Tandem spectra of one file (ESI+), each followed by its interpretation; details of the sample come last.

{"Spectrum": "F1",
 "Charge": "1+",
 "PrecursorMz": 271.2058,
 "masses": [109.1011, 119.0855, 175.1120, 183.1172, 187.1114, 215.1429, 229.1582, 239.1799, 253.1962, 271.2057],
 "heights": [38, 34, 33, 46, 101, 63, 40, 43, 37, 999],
 "ann": ["C8H13+", "C9H11+", "C12H15O+ (loss of C7H12)", "C14H15+ (loss of C5H12O)", "C13H15O+ (loss of C6H12)", "C15H19O+ (loss of C4H8)", "C16H21O+ (loss of C3H6)", "C18H23+ (loss of CH4O)", "C19H25+ (loss of H2O)", "C19H27O+ (precursor)"]}
Interpretation: Ion formula C19H27O+; adduct and structure open. RT 10.9 min.

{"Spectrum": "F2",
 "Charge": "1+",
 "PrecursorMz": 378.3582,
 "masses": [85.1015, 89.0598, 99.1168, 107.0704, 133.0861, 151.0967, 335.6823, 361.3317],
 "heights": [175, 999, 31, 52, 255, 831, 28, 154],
 "ann": ["C6H13+", "", "", "C4H11O3+", "", "C6H15O4+", "", "C21H45O4+ (loss of NH3)"]}
Interpretation: Ion C21H48NO4+, likely [M+NH4]+ of C21H44O4; structure open. Likely class: Organooxygen compounds. RT 11.5 min.
Structure candidates for C21H44O4 [M+NH4]+, most likely first: 2-[2-(2-pentadecoxyethoxy)ethoxy]ethanol, CCCCCCCCCCCCCCCOCCOCCOCCO, p=0.62 | not listed, p=0.38

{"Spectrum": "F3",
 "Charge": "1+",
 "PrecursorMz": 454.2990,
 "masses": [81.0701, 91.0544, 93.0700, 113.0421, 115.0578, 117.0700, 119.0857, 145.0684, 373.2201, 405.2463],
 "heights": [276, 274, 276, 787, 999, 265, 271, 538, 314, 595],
 "ann": ["C6H9+", "C7H7+", "C7H9+", "C6H9S+", "C6H11S+", "C9H9+", "C9H11+", "C7H13OS+", "C23H33O2S+ (loss of C2H11NO2)", "C24H37O3S+ (loss of CH7NO)"]}
Interpretation: Ion formula probably C25H44NO4S+. RT 11.0 min.

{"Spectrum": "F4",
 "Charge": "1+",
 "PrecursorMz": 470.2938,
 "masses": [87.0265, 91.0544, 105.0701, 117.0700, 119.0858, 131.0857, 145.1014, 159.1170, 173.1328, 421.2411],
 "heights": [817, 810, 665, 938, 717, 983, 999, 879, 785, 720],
 "ann": ["C4H7S+", "C7H7+", "C8H9+", "C9H9+", "C9H11+", "C10H11+", "C11H13+", "C12H15+", "C13H17+", "C24H37O4S+ (loss of CH7NO)"]}
Interpretation: Ion formula probably C25H44NO5S+. RT 10.9 min.

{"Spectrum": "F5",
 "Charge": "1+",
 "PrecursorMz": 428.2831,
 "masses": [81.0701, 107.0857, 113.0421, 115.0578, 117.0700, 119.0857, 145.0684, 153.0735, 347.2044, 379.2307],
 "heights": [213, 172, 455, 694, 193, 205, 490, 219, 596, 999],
 "ann": ["C6H9+", "C8H11+", "C6H9S+", "C6H11S+", "C9H9+", "C9H11+", "C7H13OS+", "C9H13S+", "C21H31O2S+ (loss of C2H11NO2)", "C22H35O3S+ (loss of CH7NO)"]}
Interpretation: Ion C23H42NO4S+, likely [M+NH4]+ of C23H38O4S; structure open. RT 10.9 min.

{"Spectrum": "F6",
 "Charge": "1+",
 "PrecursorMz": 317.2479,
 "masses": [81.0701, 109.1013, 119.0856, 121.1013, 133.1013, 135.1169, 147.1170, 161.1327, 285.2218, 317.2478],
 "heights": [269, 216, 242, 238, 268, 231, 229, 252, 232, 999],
 "ann": ["C6H9+", "C8H13+", "C9H11+", "C9H13+", "C10H13+", "C10H15+", "C11H15+", "C12H17+", "C20H29O+ (loss of CH4O)", "C21H33O2+ (precursor)"]}
Interpretation: Ion formula C21H33O2+; adduct and structure open. RT 11.2 min.

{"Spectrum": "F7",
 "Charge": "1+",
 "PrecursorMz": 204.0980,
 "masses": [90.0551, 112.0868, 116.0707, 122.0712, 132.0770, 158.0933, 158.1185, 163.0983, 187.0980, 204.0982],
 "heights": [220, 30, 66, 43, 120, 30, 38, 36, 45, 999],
 "ann": ["C3H8NO2+", "C5H10N3+ (loss of C2H4O4)", "C5H10NO2+ (loss of C2H4N2O2)", "C6H8N3+ (loss of CH6O4)", "C4H10N3O2+ (loss of C3H4O2)", "C6H12N3O2+ (loss of CH2O2)", "", "", "", "C7H14N3O4+ (precursor)"]}
Interpretation: Ion C7H14N3O4+, likely [M+H]+ of C7H13N3O4; structure open. Likely class: Carboxylic acids and derivatives. RT 13.0 min.

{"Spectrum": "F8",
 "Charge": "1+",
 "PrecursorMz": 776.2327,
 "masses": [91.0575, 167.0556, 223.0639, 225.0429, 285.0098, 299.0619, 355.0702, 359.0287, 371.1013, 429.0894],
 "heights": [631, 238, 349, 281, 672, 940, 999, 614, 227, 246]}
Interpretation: Unassigned. RT 12.6 min.

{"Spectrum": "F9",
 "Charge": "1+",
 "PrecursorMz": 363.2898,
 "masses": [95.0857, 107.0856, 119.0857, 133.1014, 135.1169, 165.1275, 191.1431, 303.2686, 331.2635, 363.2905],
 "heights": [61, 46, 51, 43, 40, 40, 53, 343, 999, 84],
 "ann": ["C7H11+", "C8H11+", "C9H11+", "C10H13+", "", "C11H17O+", "C13H19O+", "C21H35O+ (loss of C2H4O2)", "C22H35O2+ (loss of CH4O)", "C23H39O3+ (precursor)"]}
Interpretation: Ion formula C23H39O3+; adduct and structure open. RT 11.2 min.

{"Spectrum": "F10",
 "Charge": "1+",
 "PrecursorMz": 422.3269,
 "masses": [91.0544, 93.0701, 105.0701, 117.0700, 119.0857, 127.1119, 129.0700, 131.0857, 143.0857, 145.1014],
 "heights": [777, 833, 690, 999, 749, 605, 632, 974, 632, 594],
 "ann": ["C7H7+", "C7H9+", "C8H9+", "C9H9+", "C9H11+", "C8H15O+", "C10H9+", "C10H11+", "C11H11+", "C11H13+"]}
Interpretation: Ion C25H44NO4+, likely [M+NH4]+ of C25H40O4; structure open. RT 11.0 min.

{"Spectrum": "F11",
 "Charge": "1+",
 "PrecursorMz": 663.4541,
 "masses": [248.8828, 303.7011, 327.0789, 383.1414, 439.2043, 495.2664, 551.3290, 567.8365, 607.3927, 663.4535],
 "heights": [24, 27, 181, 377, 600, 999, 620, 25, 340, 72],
 "ann": ["", "", "", "C22H24O4P+", "C26H32O4P+", "C30H40O4P+", "C34H48O4P+", "", "C38H56O4P+ (loss of C4H8)", "C42H64O4P+ (precursor)"]}
Interpretation: Tris(2,4-di-tert-butylphenyl)phosphate, C42H63O4P, [M+H]+, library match (level 2). SMILES CC(C)(C)c1ccc(OP(=O)(Oc2ccc(C(C)(C)C)cc2C(C)(C)C)Oc2ccc(C(C)(C)C)cc2C(C)(C)C)c(C(C)(C)C)c1. Class: Organic phosphoric acids and derivatives. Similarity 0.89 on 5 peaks. RT 12.3 min.

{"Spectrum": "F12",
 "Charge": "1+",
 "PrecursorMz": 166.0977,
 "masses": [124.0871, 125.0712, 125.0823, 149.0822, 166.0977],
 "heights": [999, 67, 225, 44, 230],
 "ann": ["C6H10N3+ (loss of C2H2O)", "C6H9N2O+ (loss of C2H3N)", "", "", "C8H12N3O+ (precursor)"]}
Interpretation: Ion C8H12N3O+, likely [M+H]+ of C8H11N3O; structure open. Likely class: Organonitrogen compounds. RT 11.8 min.
Structure candidates for C8H11N3O [M+H]+, most likely first: N-(2,5-dimethylpyrimidin-4-yl)acetamide, CC(=O)Nc1nc(C)ncc1C (in silico), p=0.08 | N-(2,6-dimethylpyrimidin-4-yl)acetamide, CC(=O)Nc1cc(C)nc(C)n1 (in silico), p=0.06 | N-(4,6-dimethylpyrimidin-2-yl)acetamide, CC(=O)Nc1nc(C)cc(C)n1, p=0.06 | not listed, p=0.80

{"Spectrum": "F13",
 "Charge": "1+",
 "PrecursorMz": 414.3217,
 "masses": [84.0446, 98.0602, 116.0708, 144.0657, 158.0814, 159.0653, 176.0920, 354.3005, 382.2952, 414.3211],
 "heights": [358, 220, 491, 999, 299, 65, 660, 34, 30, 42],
 "ann": ["C4H6NO+", "C5H8NO+", "C5H10NO2+", "C6H10NO3+", "C7H12NO3+", "C7H11O4+", "C7H14NO4+", "", "", "C23H44NO5+ (precursor)"]}
Interpretation: Ion C23H44NO5+, likely [M+H]+ of C23H43NO5; structure open. Likely class: Carboxylic acids and derivatives. RT 11.1 min.
Structure candidates for C23H43NO5 [M+H]+, most likely first: dimethyl 2-(hexadecanoylamino)pentanedioate, CCCCCCCCCCCCCCCC(=O)NC(CCC(=O)OC)C(=O)OC, p=0.30 | not listed, p=0.70

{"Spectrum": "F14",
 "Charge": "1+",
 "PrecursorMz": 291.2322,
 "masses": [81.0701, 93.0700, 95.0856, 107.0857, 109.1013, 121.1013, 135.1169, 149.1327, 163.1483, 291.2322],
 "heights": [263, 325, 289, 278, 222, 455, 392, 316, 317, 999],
 "ann": ["C6H9+", "C7H9+", "C7H11+", "C8H11+", "C8H13+", "C9H13+", "C10H15+", "C11H17+", "C12H19+", "C19H31O2+ (precursor)"]}
Interpretation: Ion formula C19H31O2+; adduct and structure open. RT 11.1 min.

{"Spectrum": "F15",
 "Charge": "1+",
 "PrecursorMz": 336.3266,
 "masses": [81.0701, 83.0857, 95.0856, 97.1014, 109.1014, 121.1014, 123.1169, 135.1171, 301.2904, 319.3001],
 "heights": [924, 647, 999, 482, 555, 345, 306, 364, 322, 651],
 "ann": ["C6H9+", "C6H11+", "C7H11+", "C7H13+", "C8H13+", "C9H13+", "C9H15+", "C10H15+", "", "C22H39O+ (loss of NH3)"]}
Interpretation: Ion C22H42NO+, likely [M+H]+ of C22H41NO; structure open. RT 11.6 min.

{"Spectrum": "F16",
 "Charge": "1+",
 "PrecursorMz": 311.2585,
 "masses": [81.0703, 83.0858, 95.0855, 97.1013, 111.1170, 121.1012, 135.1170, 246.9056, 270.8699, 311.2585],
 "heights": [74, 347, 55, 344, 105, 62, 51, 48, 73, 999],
 "ann": ["C6H9+", "C6H11+", "C7H11+", "C7H13+", "C8H15+", "C9H13+", "C10H15+", "", "", "C19H35O3+ (precursor)"]}
Interpretation: Ion formula C19H35O3+; adduct and structure open. Likely class: Glycerolipids. RT 13.0 min.

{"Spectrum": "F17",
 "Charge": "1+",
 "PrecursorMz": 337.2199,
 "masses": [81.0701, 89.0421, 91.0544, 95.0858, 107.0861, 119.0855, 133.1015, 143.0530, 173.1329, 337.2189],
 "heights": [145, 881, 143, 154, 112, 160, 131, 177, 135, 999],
 "ann": ["C6H9+", "C4H9S+", "C7H7+", "C7H11+", "C8H11+", "C9H11+", "C10H13+", "C7H11OS+", "C13H17+", "C20H33O2S+ (precursor)"]}
Interpretation: Precursor ion composition C20H33O2S+; no structure assigned. RT 11.0 min.

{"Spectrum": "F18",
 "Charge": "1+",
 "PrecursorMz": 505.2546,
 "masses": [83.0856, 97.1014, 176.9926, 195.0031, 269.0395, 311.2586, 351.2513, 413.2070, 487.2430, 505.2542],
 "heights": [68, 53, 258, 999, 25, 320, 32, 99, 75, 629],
 "ann": ["C6H11+", "C7H13+", "C3H7NaO5P+", "C3H9NaO6P+", "", "C19H35O3+", "", "C19H35NaO6P+ (loss of C3H8O3)", "C22H41NaO8P+ (loss of H2O)", "C22H43NaO9P+ (precursor)"]}
Interpretation: [M+Na]+ of LPG 16:1, C22H43O9P. RT 13.0 min.

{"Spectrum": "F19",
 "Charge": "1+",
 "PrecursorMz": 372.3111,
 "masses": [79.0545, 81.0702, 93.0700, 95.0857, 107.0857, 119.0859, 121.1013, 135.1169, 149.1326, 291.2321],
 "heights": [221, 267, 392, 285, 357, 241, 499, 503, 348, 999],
 "ann": ["C6H7+", "C6H9+", "C7H9+", "C7H11+", "C8H11+", "C9H11+", "C9H13+", "C10H15+", "C11H17+", "C19H31O2+ (loss of C2H11NO2)"]}
Interpretation: Ion formula C21H42NO4+; adduct and structure open. Likely class: Fatty Acyls. RT 10.9 min.

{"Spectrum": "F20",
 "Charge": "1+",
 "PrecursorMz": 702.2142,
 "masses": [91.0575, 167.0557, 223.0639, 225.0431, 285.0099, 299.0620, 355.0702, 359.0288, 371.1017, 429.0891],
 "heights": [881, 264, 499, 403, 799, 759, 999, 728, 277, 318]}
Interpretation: Unknown. RT 11.9 min.

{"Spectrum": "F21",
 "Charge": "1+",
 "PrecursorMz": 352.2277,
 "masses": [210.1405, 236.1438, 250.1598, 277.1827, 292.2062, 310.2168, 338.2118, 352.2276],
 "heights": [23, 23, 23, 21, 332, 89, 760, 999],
 "ann": ["", "", "", "", "C21H26N+ (loss of C2H4O2)", "C21H28NO+ (loss of C2H2O)", "C22H28NO2+ (loss of CH2)", "C23H30NO2+ (precursor)"]}
Interpretation: Ion C23H30NO2+, likely [M+H]+ of C23H29NO2; structure open. RT 11.2 min.

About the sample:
Source given for the study: Ocean Environmental Samples
Instrument: Q Exactive
Study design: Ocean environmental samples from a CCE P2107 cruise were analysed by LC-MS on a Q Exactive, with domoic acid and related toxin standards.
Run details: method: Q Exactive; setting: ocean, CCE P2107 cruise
Title: 220420 CCEP2107JA EnvMetabOrbi
Tags: Ocean
Accession: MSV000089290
